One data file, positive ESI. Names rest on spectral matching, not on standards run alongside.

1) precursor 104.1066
> 91.9202  10
> 74.9216  57
> 65.0378  10
> 61.0840  10
> 59.0739  14
> 58.0660  100 "C3H8N+ loss of C2H6O"
> 52.0166  16
ID: Composition C5H14NO+; not identified further. Likely class: Organonitrogen compounds. Observed at 1.7 min.

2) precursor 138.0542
> 105.9659  23
> 94.0661  26 "C6H8N+ loss of CO2"
> 94.0286  22 "C5H4NO+ loss of C2H4O"
> 92.0482  47 "C6H6N+ loss of CH2O2"
> 90.9786  10
> 82.9276  20
> 80.0471  55
> 79.0404  63
> 78.0332  98 "C5H4N+ loss of C2H4O2"
> 67.0531  20 "C5H7+ loss of C2HNO2"
> 66.0460  19
> 66.0325  42 "C4H4N+ loss of C3H4O2"
> 65.0376  94 "C5H5+ loss of C2H3NO2"
> 63.0249  14
> 60.9861  58
> 53.0392  100 "C4H5+ loss of C3H3NO2"
> 52.0305  63
> 51.9408  10
ID: Composition C7H8NO2+; not identified further. Likely class: Pyridines and derivatives. Observed at 1.7 min.

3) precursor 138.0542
> 94.0636  57 "C6H8N+ loss of CO2"
> 93.0571  27
> 92.0473  94
> 90.0342  11 "C6H4N+ loss of CH4O2"
> 79.0411  44
> 78.0324  65 "C5H4N+ loss of C2H4O2"
> 77.0376  19 "C6H5+ loss of CH3NO2"
> 69.0422  11
> 67.0528  66 "C5H7+ loss of C2HNO2"
> 66.0448  23
> 66.0316  30
> 65.0377  81 "C5H5+ loss of C2H3NO2"
> 60.9856  54
> 60.9494  26
> 55.9322  22
> 53.0379  100 "C4H5+ loss of C3H3NO2"
> 52.0314  16
> 51.0219  27 "C4H3+ loss of C3H5NO2"
ID: Composition C7H8NO2+; not identified further. Likely class: Pyridines and derivatives. Observed at 1.7 min.

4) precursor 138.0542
> 94.9859  15
> 94.0660  19 "C6H8N+ loss of CO2"
> 93.0573  46
> 92.0493  53 "C6H6N+ loss of CH2O2"
> 82.0631  23
> 79.0431  78
> 78.0338  27 "C5H4N+ loss of C2H4O2"
> 77.0370  23 "C6H5+ loss of CH3NO2"
> 67.0405  61
> 66.0449  52
> 66.0322  30
> 65.0391  100 "C5H5+ loss of C2H3NO2"
> 60.9868  42
> 55.9352  32
> 53.0386  37 "C4H5+ loss of C3H3NO2"
> 52.0317  62
> 52.0166  20 "C3H2N+ loss of C4H6O2"
> 51.0237  54 "C4H3+ loss of C3H5NO2"
ID: Composition C7H8NO2+; not identified further. Likely class: Pyridines and derivatives. Observed at 1.7 min.

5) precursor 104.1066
> 90.9122  11
> 88.9379  9
> 74.9180  12
> 63.0227  5
> 62.9821  12
> 60.0814  6 "C3H10N+ loss of C2H4O"
> 58.0642  100 "C3H8N+ loss of C2H6O"
> 52.0248  6
> 51.0237  8
ID: Composition C5H14NO+; not identified further. Likely class: Organonitrogen compounds. Observed at 1.7 min.

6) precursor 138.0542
> 94.0643  80 "C6H8N+ loss of CO2"
> 93.0547  59
> 92.0507  99 "C6H6N+ loss of CH2O2"
> 80.0489  20 "C5H6N+ loss of C2H2O2"
> 79.0389  49
> 78.0324  100 "C5H4N+ loss of C2H4O2"
> 77.0397  36 "C6H5+ loss of CH3NO2"
> 67.0539  53 "C5H7+ loss of C2HNO2"
> 67.0428  30
> 66.0483  24
> 66.0343  44 "C4H4N+ loss of C3H4O2"
> 65.0384  70 "C5H5+ loss of C2H3NO2"
> 60.9876  83
> 59.9515  21
> 54.0411  20
> 53.0381  52 "C4H5+ loss of C3H3NO2"
> 52.0305  45
> 51.0217  39 "C4H3+ loss of C3H5NO2"
ID: Composition C7H8NO2+; not identified further. Observed at 1.7 min.

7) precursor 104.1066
> 89.9446  4
> 78.0303  10
> 77.0377  9
> 74.9221  12
> 60.0811  10 "C3H10N+ loss of C2H4O"
> 58.0659  100 "C3H8N+ loss of C2H6O"
> 51.0263  10
ID: Composition C5H14NO+; not identified further. Likely class: Organonitrogen compounds. Observed at 1.8 min.

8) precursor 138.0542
> 96.9996  15
> 94.0674  38
> 92.0507  73 "C6H6N+ loss of CH2O2"
> 81.9352  20
> 79.0561  20
> 79.0402  47
> 78.0328  78 "C5H4N+ loss of C2H4O2"
> 77.0266  14
> 67.0531  21 "C5H7+ loss of C2HNO2"
> 67.0407  13
> 66.0391  26
> 65.0386  100 "C5H5+ loss of C2H3NO2"
> 60.9848  55
> 58.9531  14
> 56.0475  20
> 53.0380  42 "C4H5+ loss of C3H3NO2"
> 52.0316  48
> 51.0224  62 "C4H3+ loss of C3H5NO2"
ID: Composition C7H8NO2+; not identified further. Likely class: Pyridines and derivatives. Observed at 1.8 min.

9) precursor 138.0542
> 94.0680  47
> 93.0577  24
> 92.0491  15 "C6H6N+ loss of CH2O2"
> 79.0426  100
> 78.0353  60
> 67.0570  12
> 67.0413  45
> 66.0439  18
> 66.0324  16 "C4H4N+ loss of C3H4O2"
> 65.0378  87 "C5H5+ loss of C2H3NO2"
> 60.9857  29
> 60.9493  29
> 59.9538  18
> 57.0336  20 "C3H5O+ loss of C4H3NO"
> 55.9333  22
> 53.0396  92 "C4H5+ loss of C3H3NO2"
> 52.0300  63
> 51.0230  40 "C4H3+ loss of C3H5NO2"
ID: Composition C7H8NO2+; not identified further. Likely class: Pyridines and derivatives. Observed at 1.8 min.

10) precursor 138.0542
> 95.0675  34
> 94.0649  63 "C6H8N+ loss of CO2"
> 93.0559  71
> 92.0508  48 "C6H6N+ loss of CH2O2"
> 80.0504  20 "C5H6N+ loss of C2H2O2"
> 79.0401  20
> 78.0352  100 "C5H4N+ loss of C2H4O2"
> 68.0477  16
> 67.0433  26
> 66.0436  49
> 65.0392  47 "C5H5+ loss of C2H3NO2"
> 60.9866  88
> 60.9491  17
> 55.0172  26 "C3H3O+ loss of C4H5NO"
> 53.0381  99 "C4H5+ loss of C3H3NO2"
> 52.0309  90
> 51.0236  43 "C4H3+ loss of C3H5NO2"
> 50.0140  36
ID: Composition C7H8NO2+; not identified further. Likely class: Pyridines and derivatives. Observed at 1.8 min.

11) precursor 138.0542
> 94.0643  56 "C6H8N+ loss of CO2"
> 93.0587  26
> 92.0471  30
> 81.9343  11
> 79.0428  100
> 78.0335  42 "C5H4N+ loss of C2H4O2"
> 67.0560  20
> 66.0438  35
> 65.0377  49 "C5H5+ loss of C2H3NO2"
> 64.0183  13 "C4H2N+ loss of C3H6O2"
> 60.9876  67
> 60.9523  29
> 56.0476  26
> 55.9313  15
> 53.0393  23 "C4H5+ loss of C3H3NO2"
> 52.0303  51
> 51.0235  46 "C4H3+ loss of C3H5NO2"
> 50.0138  43
ID: Composition C7H8NO2+; not identified further. Likely class: Pyridines and derivatives. Observed at 1.8 min.

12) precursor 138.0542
> 109.9393  35
> 94.0661  48 "C6H8N+ loss of CO2"
> 93.0584  56
> 92.0482  98 "C6H6N+ loss of CH2O2"
> 81.9351  88
> 79.0432  37
> 78.0321  44
> 77.0240  34
> 67.0540  44 "C5H7+ loss of C2HNO2"
> 67.0411  30
> 66.0451  43
> 66.0343  46 "C4H4N+ loss of C3H4O2"
> 65.0372  79 "C5H5+ loss of C2H3NO2"
> 60.9851  99
> 58.0640  38
> 53.0379  100 "C4H5+ loss of C3H3NO2"
> 52.0316  77
> 51.0216  69 "C4H3+ loss of C3H5NO2"
ID: Composition C7H8NO2+; not identified further. Observed at 1.8 min.

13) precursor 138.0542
> 106.9453  8
> 94.0638  45 "C6H8N+ loss of CO2"
> 93.0572  27
> 92.0483  64 "C6H6N+ loss of CH2O2"
> 89.0400  8
> 82.9391  16
> 80.0482  14 "C5H6N+ loss of C2H2O2"
> 79.0425  22
> 78.0335  27 "C5H4N+ loss of C2H4O2"
> 67.0438  17
> 67.0168  10 "C4H3O+ loss of C3H5NO"
> 66.0468  25
> 66.0321  16
> 65.0396  100 "C5H5+ loss of C2H3NO2"
> 60.9861  54
> 56.0160  12
> 53.0390  48 "C4H5+ loss of C3H3NO2"
> 51.0251  57
ID: Composition C7H8NO2+; not identified further. Likely class: Pyridines and derivatives. Observed at 1.9 min.

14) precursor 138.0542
> 94.0645  35 "C6H8N+ loss of CO2"
> 93.0591  40
> 92.0499  60 "C6H6N+ loss of CH2O2"
> 82.0526  12
> 80.0418  13
> 79.0418  56
> 78.0330  49 "C5H4N+ loss of C2H4O2"
> 68.0206  14
> 67.0392  17
> 66.0322  33
> 65.0379  100 "C5H5+ loss of C2H3NO2"
> 62.9826  14
> 60.9864  24
> 60.9490  16
> 59.9531  13
> 55.9302  15
> 53.0387  33 "C4H5+ loss of C3H3NO2"
> 51.0231  25 "C4H3+ loss of C3H5NO2"
ID: Composition C7H8NO2+; not identified further. Likely class: Pyridines and derivatives. Observed at 1.9 min.

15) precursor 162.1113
> 105.8978  22
> 102.0928  6
> 101.9460  5
> 93.0581  5
> 85.0258  5
> 80.0487  8 "C5H6N+ loss of C2H10O3"
> 77.0430  7
> 70.0604  13
> 67.0543  5 "C5H7+ loss of C2H9NO3"
> 65.0372  5 "C5H5+ loss of C2H11NO3"
> 61.0810  11
> 60.0801  37 "C3H10N+ loss of C4H6O3"
> 59.0771  14
> 58.9538  7
> 58.0650  100 "C3H8N+ loss of C4H8O3"
> 56.9658  14
> 53.0386  13 "C4H5+ loss of C3H11NO3"
> 53.0237  14
ID: Composition C7H16NO3+; not identified further. Observed at 1.9 min.

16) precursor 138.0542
> 122.9416  5
> 95.9220  9
> 95.0665  10
> 94.0664  46 "C6H8N+ loss of CO2"
> 93.0563  100
> 92.0486  52 "C6H6N+ loss of CH2O2"
> 80.0493  11 "C5H6N+ loss of C2H2O2"
> 79.0422  63
> 78.0335  25 "C5H4N+ loss of C2H4O2"
> 77.0248  7
> 66.0323  20 "C4H4N+ loss of C3H4O2"
> 65.0375  70 "C5H5+ loss of C2H3NO2"
> 60.9871  16
> 60.9515  6
> 55.9357  22
> 53.0398  60 "C4H5+ loss of C3H3NO2"
> 52.0297  63
> 51.0228  52 "C4H3+ loss of C3H5NO2"
ID: Composition C7H8NO2+; not identified further. Likely class: Pyridines and derivatives. Observed at 1.9 min.

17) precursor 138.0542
> 124.0395  15 "C6H6NO2+ loss of CH2"
> 94.0663  20 "C6H8N+ loss of CO2"
> 93.0573  34
> 92.0492  61 "C6H6N+ loss of CH2O2"
> 90.9769  13
> 80.0492  24 "C5H6N+ loss of C2H2O2"
> 79.0421  60
> 78.0331  100 "C5H4N+ loss of C2H4O2"
> 67.0527  14 "C5H7+ loss of C2HNO2"
> 67.0405  17
> 66.0360  29
> 65.0401  46
> 60.9865  22
> 55.9330  19
> 53.0405  18
> 52.0297  24
> 52.0161  14
> 51.0217  40 "C4H3+ loss of C3H5NO2"
ID: Composition C7H8NO2+; not identified further. Likely class: Pyridines and derivatives. Observed at 1.9 min.

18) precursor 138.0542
> 94.0651  74 "C6H8N+ loss of CO2"
> 92.0480  66 "C6H6N+ loss of CH2O2"
> 81.9338  32
> 79.0415  100
> 78.0344  51 "C5H4N+ loss of C2H4O2"
> 77.0291  35
> 68.0473  47
> 66.0418  51
> 66.0328  86 "C4H4N+ loss of C3H4O2"
> 65.0415  65
> 64.9698  24
> 60.9875  61
> 55.0451  38
> 53.0393  28 "C4H5+ loss of C3H3NO2"
> 52.9464  31
> 52.0310  93
> 51.9395  38
> 51.0230  81 "C4H3+ loss of C3H5NO2"
ID: Composition C7H8NO2+; not identified further. Likely class: Pyridines and derivatives. Observed at 1.9 min.

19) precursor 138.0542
> 94.0655  49 "C6H8N+ loss of CO2"
> 93.0576  84
> 92.0481  44 "C6H6N+ loss of CH2O2"
> 80.0494  30
> 79.0435  69
> 78.0340  100 "C5H4N+ loss of C2H4O2"
> 77.0224  20
> 66.0451  89
> 66.0325  60 "C4H4N+ loss of C3H4O2"
> 65.0405  70
> 63.9430  29
> 62.9818  29
> 58.9511  16
> 56.0486  35 "C3H6N+ loss of C4H2O2"
> 53.0382  92 "C4H5+ loss of C3H3NO2"
> 52.0304  18
> 52.0165  26
> 51.0236  42 "C4H3+ loss of C3H5NO2"
ID: Composition C7H8NO2+; not identified further. Likely class: Pyridines and derivatives. Observed at 1.9 min.

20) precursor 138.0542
> 109.0733  25
> 94.0650  43 "C6H8N+ loss of CO2"
> 93.0560  41
> 92.0488  100 "C6H6N+ loss of CH2O2"
> 83.0689  23
> 80.0452  24
> 79.0403  40
> 78.0324  55 "C5H4N+ loss of C2H4O2"
> 67.0522  60
> 67.0186  25 "C4H3O+ loss of C3H5NO"
> 66.0436  27
> 66.0327  23 "C4H4N+ loss of C3H4O2"
> 65.0375  72 "C5H5+ loss of C2H3NO2"
> 60.9880  57
> 54.0405  18
> 53.0376  92 "C4H5+ loss of C3H3NO2"
> 52.0295  18
> 51.0250  44
ID: Composition C7H8NO2+; not identified further. Likely class: Pyridines and derivatives. Observed at 1.9 min.

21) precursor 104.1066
> 76.0170  5
> 74.9201  15
> 65.0382  9
> 60.9860  8
> 60.0818  10 "C3H10N+ loss of C2H4O"
> 58.0648  100 "C3H8N+ loss of C2H6O"
> 53.0366  12
> 52.0234  4
> 51.0239  34
ID: Composition C5H14NO+; not identified further. Likely class: Organonitrogen compounds. Observed at 1.9 min.

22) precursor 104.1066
> 74.9234  15
> 58.0653  100 "C3H8N+ loss of C2H6O"
> 53.0143  17
> 51.0224  16
ID: Composition C5H14NO+; not identified further. Likely class: Organonitrogen compounds. Observed at 1.9 min.

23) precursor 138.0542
> 94.0656  24 "C6H8N+ loss of CO2"
> 92.0493  33 "C6H6N+ loss of CH2O2"
> 81.9400  10
> 80.0472  10
> 79.0417  65
> 78.0341  10 "C5H4N+ loss of C2H4O2"
> 77.0239  13
> 67.0518  11
> 66.0470  22
> 66.0334  21 "C4H4N+ loss of C3H4O2"
> 65.0391  100 "C5H5+ loss of C2H3NO2"
> 60.9884  29
> 60.9514  18
> 55.9334  29
> 53.0392  40 "C4H5+ loss of C3H3NO2"
> 52.0294  13
> 51.0221  18 "C4H3+ loss of C3H5NO2"
> 50.0140  22
ID: Composition C7H8NO2+; not identified further. Likely class: Pyridines and derivatives. Observed at 2.0 min.

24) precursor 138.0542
> 94.0625  24
> 93.0551  58
> 92.0459  28
> 80.0457  17
> 79.0412  100
> 78.0330  48 "C5H4N+ loss of C2H4O2"
> 67.0543  22 "C5H7+ loss of C2HNO2"
> 66.9569  14
> 66.0442  33
> 66.0327  15 "C4H4N+ loss of C3H4O2"
> 65.0384  76 "C5H5+ loss of C2H3NO2"
> 60.9863  45
> 60.9517  17
> 58.0660  16
> 56.0523  17
> 53.0375  67 "C4H5+ loss of C3H3NO2"
> 52.0307  31
> 51.0223  32 "C4H3+ loss of C3H5NO2"
ID: Composition C7H8NO2+; not identified further. Likely class: Pyridines and derivatives. Observed at 2.0 min.

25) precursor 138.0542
> 94.0644  63 "C6H8N+ loss of CO2"
> 93.0563  61
> 92.0489  57 "C6H6N+ loss of CH2O2"
> 79.0432  49
> 78.0335  65 "C5H4N+ loss of C2H4O2"
> 77.0252  25
> 67.0538  57 "C5H7+ loss of C2HNO2"
> 67.0422  20
> 66.0329  27 "C4H4N+ loss of C3H4O2"
> 65.0374  100 "C5H5+ loss of C2H3NO2"
> 60.9876  25
> 60.9497  13
> 59.9527  20
> 58.9510  11
> 55.9327  25
> 53.0209  15
> 52.0323  24
> 51.0252  54
ID: Composition C7H8NO2+; not identified further. Likely class: Pyridines and derivatives. Observed at 2.0 min.

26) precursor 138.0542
> 94.0665  39 "C6H8N+ loss of CO2"
> 93.0562  35
> 92.0484  100 "C6H6N+ loss of CH2O2"
> 91.0519  12
> 79.0409  37
> 78.0330  32 "C5H4N+ loss of C2H4O2"
> 77.0267  15
> 67.0543  17 "C5H7+ loss of C2HNO2"
> 67.0408  26
> 66.0333  19 "C4H4N+ loss of C3H4O2"
> 65.0379  60 "C5H5+ loss of C2H3NO2"
> 60.9845  32
> 60.9504  27
> 55.9354  8
> 54.0404  10
> 53.0385  11 "C4H5+ loss of C3H3NO2"
> 52.0292  42
> 51.0220  37 "C4H3+ loss of C3H5NO2"
ID: Composition C7H8NO2+; not identified further. Likely class: Pyridines and derivatives. Observed at 2.0 min.

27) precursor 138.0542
> 94.0639  16
> 93.0589  52
> 92.0483  24 "C6H6N+ loss of CH2O2"
> 79.0402  23
> 78.0331  47 "C5H4N+ loss of C2H4O2"
> 67.0417  24
> 66.0374  17
> 65.0380  74 "C5H5+ loss of C2H3NO2"
> 62.9818  19
> 60.9890  27
> 60.9510  23
> 58.9519  15
> 56.0486  10 "C3H6N+ loss of C4H2O2"
> 55.9335  27
> 55.0160  11
> 53.0386  100 "C4H5+ loss of C3H3NO2"
> 52.0313  28
> 51.0216  16 "C4H3+ loss of C3H5NO2"
ID: Composition C7H8NO2+; not identified further. Likely class: Pyridines and derivatives. Observed at 2.0 min.

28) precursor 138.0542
> 122.0563  14
> 92.0490  77 "C6H6N+ loss of CH2O2"
> 80.0486  19 "C5H6N+ loss of C2H2O2"
> 80.0385  20
> 79.0422  35
> 78.0344  26 "C5H4N+ loss of C2H4O2"
> 76.9294  13
> 67.0527  29 "C5H7+ loss of C2HNO2"
> 67.0415  63
> 66.0481  24
> 66.0342  70 "C4H4N+ loss of C3H4O2"
> 65.0381  100 "C5H5+ loss of C2H3NO2"
> 60.9850  41
> 59.9511  12
> 55.9352  14
> 53.0381  47 "C4H5+ loss of C3H3NO2"
> 52.0301  71
> 51.0238  33 "C4H3+ loss of C3H5NO2"
ID: Formula C7H7NO2, ion [M+H]+. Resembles Trigonelline (C[n+]1cccc(C(=O)[O-])c1) but not peak for peak; possibly an isomer. Belongs to Pyridines and derivatives. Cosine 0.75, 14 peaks. Observed at 2.0 min.

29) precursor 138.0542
> 96.0763  17
> 94.0649  44 "C6H8N+ loss of CO2"
> 93.0552  67
> 92.0491  59 "C6H6N+ loss of CH2O2"
> 80.0524  24
> 79.0430  32
> 78.0324  97 "C5H4N+ loss of C2H4O2"
> 66.0460  18
> 66.0337  30 "C4H4N+ loss of C3H4O2"
> 65.0386  100 "C5H5+ loss of C2H3NO2"
> 62.9853  15
> 60.9854  31
> 55.9332  18
> 54.0336  45 "C3H4N+ loss of C4H4O2"
> 53.0395  89 "C4H5+ loss of C3H3NO2"
> 52.0298  67
> 52.0172  23 "C3H2N+ loss of C4H6O2"
> 51.0230  17 "C4H3+ loss of C3H5NO2"
ID: Composition C7H8NO2+; not identified further. Likely class: Pyridines and derivatives. Observed at 2.0 min.

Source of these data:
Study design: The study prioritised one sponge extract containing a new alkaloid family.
Method: UPLC-QTOF MS/MS, Agilent 6545
Run type: standard
Project: Marine Specimens Lab
Accession: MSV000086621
